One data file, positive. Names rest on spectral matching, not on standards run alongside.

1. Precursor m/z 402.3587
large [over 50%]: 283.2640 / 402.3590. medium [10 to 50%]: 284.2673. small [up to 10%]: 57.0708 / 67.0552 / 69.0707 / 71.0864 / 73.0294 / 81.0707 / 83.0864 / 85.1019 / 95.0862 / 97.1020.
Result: Composition C23H48NO4+; not identified further. Retention time: 23.2 min.
Ranked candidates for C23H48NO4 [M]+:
- 2-hexadecanoyloxyethyl-bis(2-hydroxyethyl)-methylazanium, CCCCCCCCCCCCCCCC(=O)OCC[N+](C)(CCO)CCO: 0.37
- not listed: 0.63
Peaks:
- 402.3590 = C23H48NO4+ (precursor)
- 283.2640 = C18H35O2+
- 95.0862 = C7H11+
- 85.1019 = C6H13+
- 71.0864 = C5H11+
- 57.0708 = C4H9+

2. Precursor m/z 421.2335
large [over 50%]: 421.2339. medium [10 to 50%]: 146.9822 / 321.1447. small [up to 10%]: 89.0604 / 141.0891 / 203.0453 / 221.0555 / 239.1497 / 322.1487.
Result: Ion C18H39NaO7P+, likely [M+Na]+ of C18H39O7P; structure open. Likely class: Organic phosphoric acids and derivatives. Retention time: 23.1 min.
Ranked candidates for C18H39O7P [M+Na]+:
- Tri(butoxyethyl)phosphate, CCCCOCCOP(=O)(OCCOCCCC)OCCOCCCC: 0.17
- not listed: 0.83
Peaks:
- 421.2339 = C18H39NaO7P+ (precursor)
- 321.1447 = C12H27NaO6P+
- 221.0555 = C6H15NaO5P+
- 203.0453 = C6H13NaO4P+
- 146.9822 = C2H5NaO4P+
- 141.0891 = C6H14NaO2+
- 89.0604 = C4H9O2+

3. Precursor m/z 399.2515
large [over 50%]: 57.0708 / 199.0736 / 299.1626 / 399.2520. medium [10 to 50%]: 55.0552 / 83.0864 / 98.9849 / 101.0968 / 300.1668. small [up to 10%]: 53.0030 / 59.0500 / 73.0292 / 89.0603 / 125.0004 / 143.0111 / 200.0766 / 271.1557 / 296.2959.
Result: Neutral formula C18H39O7P ([M+H]+); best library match Tri(butoxyethyl)phosphate, SMILES CCCCOCCOP(=O)(OCCOCCCC)OCCOCCCC. Class: Organic acids and derivatives > Organic phosphoric acids and derivatives. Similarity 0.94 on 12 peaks. Retention time: 23.1 min.
Peaks:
- 399.2520 = C18H40O7P+ (precursor)
- 299.1626 = C12H28O6P+
- 199.0736 = C6H16O5P+
- 143.0111 = C2H8O5P+
- 125.0004 = C2H6O4P+
- 101.0968 = C6H13O+
- 98.9849 = H4O4P+
- 89.0603 = C4H9O2+
- 83.0864 = C6H11+
- 59.0500 = C3H7O+
- 57.0708 = C4H9+
- 55.0552 = C4H7+

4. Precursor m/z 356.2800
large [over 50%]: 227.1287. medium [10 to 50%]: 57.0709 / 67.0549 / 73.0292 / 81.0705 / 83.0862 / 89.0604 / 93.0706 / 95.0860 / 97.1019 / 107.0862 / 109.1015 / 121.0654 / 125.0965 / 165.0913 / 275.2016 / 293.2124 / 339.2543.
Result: Composition C20H38NO4+; not identified further. Retention time: 23.2 min.
Peaks:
- 339.2543 = C20H35O4+ loss of NH3
- 293.2124 = C18H29O3+ loss of C2H9NO
- 275.2016 = C18H27O2+ loss of C2H11NO2
- 227.1287 = C12H19O4+
- 165.0913 = C10H13O2+
- 125.0965 = C8H13O+
- 121.0654 = C8H9O+
- 109.1015 = C8H13+
- 107.0862 = C8H11+
- 97.1019 = C7H13+
- 95.0860 = C7H11+
- 93.0706 = C7H9+
- 83.0862 = C6H11+
- 81.0705 = C6H9+
- 73.0292 = C3H5O2+
- 67.0549 = C5H7+
- 57.0709 = C4H9+

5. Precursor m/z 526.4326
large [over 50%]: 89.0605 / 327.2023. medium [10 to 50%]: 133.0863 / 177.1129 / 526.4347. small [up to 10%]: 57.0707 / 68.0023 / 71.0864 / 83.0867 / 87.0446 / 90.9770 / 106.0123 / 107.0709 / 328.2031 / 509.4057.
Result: Ion C27H60NO8+, likely [M+NH4]+ of C27H56O8; structure open. Likely class: Organooxygen compounds. Retention time: 23.1 min.
Ranked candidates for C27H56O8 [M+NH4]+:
- CCCCCCCCCCCCCOCCOCCOCCOCCOCCOCCOCCO: 0.19
- CCCCCCCCCCCC(C)OCCOCCOCCOCCOCCOCCOCCO (in silico): 0.10
- not listed: 0.71
Peaks:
- 526.4347 = C27H60NO8+ (precursor)
- 327.2023 = C14H31O8+
- 87.0446 = C4H7O2+

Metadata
Species: Cyrtopodium glutiniferum
MS platform: Q Exactive Plus
Study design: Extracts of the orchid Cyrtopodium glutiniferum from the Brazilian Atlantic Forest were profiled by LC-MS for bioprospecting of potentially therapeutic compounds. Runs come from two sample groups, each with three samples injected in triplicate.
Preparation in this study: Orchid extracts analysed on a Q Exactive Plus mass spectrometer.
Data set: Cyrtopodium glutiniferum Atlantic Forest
